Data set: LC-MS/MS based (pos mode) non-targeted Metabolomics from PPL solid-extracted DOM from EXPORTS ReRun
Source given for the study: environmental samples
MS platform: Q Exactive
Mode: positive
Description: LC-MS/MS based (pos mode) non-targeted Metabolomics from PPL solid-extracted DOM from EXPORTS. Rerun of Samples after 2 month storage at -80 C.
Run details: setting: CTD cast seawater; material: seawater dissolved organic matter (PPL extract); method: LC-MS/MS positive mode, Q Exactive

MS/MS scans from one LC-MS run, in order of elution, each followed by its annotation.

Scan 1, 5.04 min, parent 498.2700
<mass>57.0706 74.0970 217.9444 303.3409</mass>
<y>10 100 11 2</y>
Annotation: Composition C25H40NO9+; not identified further. Another ion of the same compound would help confirm this. Estimated probability 0.92.
Annotated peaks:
  74.0970: C4H12N+
  57.0706: C4H9+

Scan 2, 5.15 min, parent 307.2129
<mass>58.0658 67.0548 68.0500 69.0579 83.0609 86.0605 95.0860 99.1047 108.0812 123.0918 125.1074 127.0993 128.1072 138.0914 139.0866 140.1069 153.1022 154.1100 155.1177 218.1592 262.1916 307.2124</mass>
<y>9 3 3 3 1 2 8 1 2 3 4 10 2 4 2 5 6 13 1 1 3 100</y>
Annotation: The ion is best explained as C16H27N4O2+.
Annotated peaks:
  307.2124: C16H27N4O2+ precursor
  262.1916: C15H24N3O+ (CH3NO lost)
  155.1177: C8H15N2O+
  153.1022: C8H13N2O+
  140.1069: C8H14NO+
  139.0866: C7H11N2O+
  138.0914: C8H12NO+
  128.1072: C7H14NO+
  125.1074: C7H13N2+
  123.0918: C7H11N2+
  108.0812: C7H10N+
  95.0860: C7H11+
  86.0605: C4H8NO+
  83.0609: C4H7N2+
  68.0500: C4H6N+
  67.0548: C5H7+
  58.0658: C3H8N+

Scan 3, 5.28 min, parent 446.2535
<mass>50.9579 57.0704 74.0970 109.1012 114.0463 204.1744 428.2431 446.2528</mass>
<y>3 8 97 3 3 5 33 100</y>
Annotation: Level 4: C25H35NO6 | [M+H]+.
Annotated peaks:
  446.2528: C25H36NO6+ precursor
  428.2431: C25H34NO5+ (H2O lost)
  204.1744: C14H22N+
  74.0970: C4H12N+
  57.0704: C4H9+

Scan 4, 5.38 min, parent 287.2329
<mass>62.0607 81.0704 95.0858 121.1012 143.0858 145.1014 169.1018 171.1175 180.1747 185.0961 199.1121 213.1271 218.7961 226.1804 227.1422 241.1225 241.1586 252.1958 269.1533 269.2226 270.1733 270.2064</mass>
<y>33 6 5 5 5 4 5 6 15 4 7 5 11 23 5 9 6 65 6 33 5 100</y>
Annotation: Likely formula C15H30N2O3 ([M+H]+, ion C15H31N2O3+). Estimated probability 0.91.
Annotated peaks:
  270.2064: C15H28NO3+ (NH3 lost)
  269.2226: C15H29N2O2+ (H2O lost)
  252.1958: C15H26NO2+ (H2O + NH3 lost)
  226.1804: C13H24NO2+ (C2H7NO lost)
  180.1747: C12H22N+
  145.1014: C11H13+
  143.0858: C11H11+
  121.1012: C9H13+
  95.0858: C7H11+
  81.0704: C6H9+
  62.0607: C2H8NO+
Candidates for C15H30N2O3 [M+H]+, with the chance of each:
  13% NC(=O)CCCCCCCCCCCC(=O)NCCO (in silico)
  87% not listed

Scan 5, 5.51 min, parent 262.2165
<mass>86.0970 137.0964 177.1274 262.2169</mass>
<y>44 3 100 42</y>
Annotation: Composition C17H28NO+; not identified further. Estimated probability 0.99.
Annotated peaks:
  262.2169: C17H28NO+ precursor
  177.1274: C12H17O+ (C5H11N lost)
  86.0970: C5H12N+
